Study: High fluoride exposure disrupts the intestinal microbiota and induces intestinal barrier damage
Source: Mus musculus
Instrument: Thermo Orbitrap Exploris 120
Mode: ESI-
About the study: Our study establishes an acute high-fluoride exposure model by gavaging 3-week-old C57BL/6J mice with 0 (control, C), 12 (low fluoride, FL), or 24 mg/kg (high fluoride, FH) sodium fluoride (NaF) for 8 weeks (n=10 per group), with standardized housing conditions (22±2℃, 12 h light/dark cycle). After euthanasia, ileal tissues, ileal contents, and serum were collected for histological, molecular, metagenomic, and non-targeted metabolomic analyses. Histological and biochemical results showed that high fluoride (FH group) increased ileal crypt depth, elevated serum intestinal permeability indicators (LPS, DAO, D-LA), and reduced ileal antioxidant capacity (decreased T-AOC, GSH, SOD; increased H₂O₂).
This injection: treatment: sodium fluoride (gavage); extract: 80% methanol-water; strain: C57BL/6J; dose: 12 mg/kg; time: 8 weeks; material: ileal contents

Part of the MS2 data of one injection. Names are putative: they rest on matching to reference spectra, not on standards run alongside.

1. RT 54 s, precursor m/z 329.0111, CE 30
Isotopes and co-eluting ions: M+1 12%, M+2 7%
abundant: 329.0117 [C8H13N2O8S2- (precursor)] 249.0543 [C8H13N2O5S-] 199.9688 [C3H6NO5S2-] 171.0769 [C7H11N2O3-] 128.0351 [C5H6NO3-] 112.9370 [HO3S2-]. less abundant: 291.0909 231.0437 [C8H11N2O4S-] 229.0295 185.0388 [C7H9N2O2S-].
-> Likely formula C8H14N2O8S2 ([M-H]-, ion C8H13N2O8S2-). Class: Carboxylic acids and derivatives. (p = 0.99).
Possible structures for C8H14N2O8S2 [M-H]- (probability): NC(CCC(=O)NC(CSS(=O)(=O)O)C(=O)O)C(=O)O (in silico) (22%); NC(CSS(=O)(=O)O)C(=O)NC(CCC(=O)O)C(=O)O (3%); something else (75%)

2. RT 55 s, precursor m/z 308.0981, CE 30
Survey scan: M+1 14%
abundant: 87.0086 [C3H3O3-]. less abundant: 170.0456 [C7H8NO4-] 98.0610 [C5H8NO-]. low abundance: 126.0561 [C6H8NO2-] 119.0348 [C4H7O4-] 101.0244 [C4H5O3-] 100.0402 [C4H6NO2-] 59.0138 [C2H3O2-].
-> Level 2: N-acetylneuraminate | C11H19NO9 | [M-H]- | CC(=O)NC1C(O)CC(O)(C(=O)O)OC1C(O)C(O)CO The isomer Aceneuramic acid (CC(=O)NC(C(O)CC(=O)C(=O)O)C(O)C(O)C(O)CO) fits about as well.

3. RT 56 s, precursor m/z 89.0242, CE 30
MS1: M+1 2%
abundant: 89.0242 [C3H5O3- (precursor)]. less abundant: 43.0189 [C2H3O-]. low abundance: 87.0086 71.0138 [C3H3O2-] 60.9930 [CHO3-] 59.0137 [C2H3O2-] 41.0032 [C2HO-].
-> Ion formula C3H5O3-; adduct and structure open. (p = 1.00)

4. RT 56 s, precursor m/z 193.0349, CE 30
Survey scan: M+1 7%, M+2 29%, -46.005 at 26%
abundant: 113.0242 [C5H5O3-] 103.0033 [C3H3O4-] 101.0246 [C4H5O3-] 89.0243 [C3H5O3-] 85.0295 [C4H5O2-] 73.0294 [C3H5O2-] 72.9931 [C2HO3-] 59.0138 [C2H3O2-] 44.9982 [CHO2-]. less abundant: 131.0357 [C5H7O4-].
-> Ion formula C6H9O7-; adduct and structure open. Class: Organooxygen compounds. (p = 1.00)

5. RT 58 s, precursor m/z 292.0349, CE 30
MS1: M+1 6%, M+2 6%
abundant: 167.0207 [C5H3N4O3-] 124.0070 [C2H6NO3S-]. less abundant: 89.0242 [C3H5O3-]. low abundance: 203.9786 201.9828 156.1138 145.9309 145.0982 142.0507 101.9409.
-> Ion C7H10N5O6S-; neutral C7H11N5O6S, RDBE 5; structure open.

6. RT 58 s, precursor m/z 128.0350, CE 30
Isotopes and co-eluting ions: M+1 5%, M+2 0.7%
abundant: 128.0351 [C5H6NO3- (precursor)] 85.0293 [C4H5O2-]. less abundant: 101.0242 [C4H5O3-] 88.0402 57.0346 [C3H5O-] 44.9981 [CHO2-]. low abundance: 80.9648 79.9569 73.0294 [C3H5O2-] 58.0297.
-> Ion formula C5H6NO3-; adduct and structure open. (p = 1.00)

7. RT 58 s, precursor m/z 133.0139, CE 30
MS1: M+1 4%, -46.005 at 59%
abundant: 133.0139 [C4H5O5- (precursor)] 115.0034 [C4H3O4-]. less abundant: 89.0242 [C3H5O3-] 72.9930 [C2HO3-] 71.0137 [C3H3O2-]. low abundance: 116.0070 96.9694 87.0086 [C3H3O3-] 59.0136 [C2H3O2- acetate or sugar cross-ring ion] 43.0189 [C2H3O-].
-> [M-H]- of Malic acid (C4H6O5); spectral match. O=C(O)CC(O)C(=O)O A positional isomer or stereoisomer could give the same spectrum.

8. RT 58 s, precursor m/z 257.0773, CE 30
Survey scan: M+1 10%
abundant: 128.0351 [C5H6NO3-]. less abundant: 175.0254 [C6H7O6-] 167.0208. low abundance: 175.8812 152.1356 144.9598 88.9878 80.9654.
-> Ion formula C10H13N2O6-; adduct and structure open. Class: Carboxylic acids and derivatives. (p = 0.98)

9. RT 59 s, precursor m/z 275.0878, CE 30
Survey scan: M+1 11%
abundant: 275.0879 [C10H15N2O7- (precursor)] 231.0617 [C8H11N2O6-] 187.0720 [C7H11N2O4-] 186.0219 146.0457 [C5H8NO4-] 132.0301 [C4H6NO4-] 128.0351 [C5H6NO3-] 116.0350 [C4H6NO3-] 115.0510 [C4H7N2O2-] 115.0034 [C4H3O4-].
-> Likely formula C10H16N2O7 ([M-H]-, ion C10H15N2O7-). Class: Carboxylic acids and derivatives. (p = 0.99).
Possible structures for C10H16N2O7 [M-H]- (probability): CC(=O)NC(CO)C(=O)NC(CCC(=O)O)C(=O)O (in silico) (6%); CC(=O)NC(C(=O)NC(CC(=O)O)C(=O)O)C(C)O (in silico) (4%); something else (90%)

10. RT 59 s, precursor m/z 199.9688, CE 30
abundant: 199.9686 [C3H6NO5S2- (precursor)] 136.0071 [C3H6NO3S-] 120.0123 [C3H6NO2S-] 80.9650 [HO3S-] 74.0068 [C2H4NS-]. less abundant: 112.9369 [HO3S2-] 110.0247. low abundance: 128.0353 82.0297 73.0789.
-> Putatively Cysteine-S-sulfate (C3H7NO5S2, [M-H]-): NC(CSS(=O)(=O)O)C(=O)O. Belongs to Carboxylic acids and derivatives.

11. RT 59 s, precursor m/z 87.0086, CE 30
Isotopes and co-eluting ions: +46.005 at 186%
abundant: 87.0086 [C3H3O3- (precursor)]. less abundant: 43.0189 [C2H3O-]. low abundance: 64.9452 50.9540 46.9783 41.0032 [C2HO-].
-> Ion formula C3H3O3-; adduct and structure open. (p = 1.00)

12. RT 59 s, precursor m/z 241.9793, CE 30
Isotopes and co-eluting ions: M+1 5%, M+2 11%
abundant: 241.9795 [C5H8NO6S2- (precursor)] 178.0176 [C5H8NO4S-] 162.0225 [C5H8NO3S-] 116.0173 [C4H6NOS-] 80.9650 [HO3S-]. less abundant: 200.0564 160.0429 112.9373 [HO3S2-] 110.0245 [C5H4NO2-] 109.0407.
-> Likely formula C5H9NO6S2 ([M-H]-, ion C5H8NO6S2-). Class: Carboxylic acids and derivatives. (p = 0.99).
Possible structures for C5H9NO6S2 [M-H]- (probability): CC(=O)NC(CSS(=O)(=O)O)C(=O)O (in silico) (22%); something else (78%)
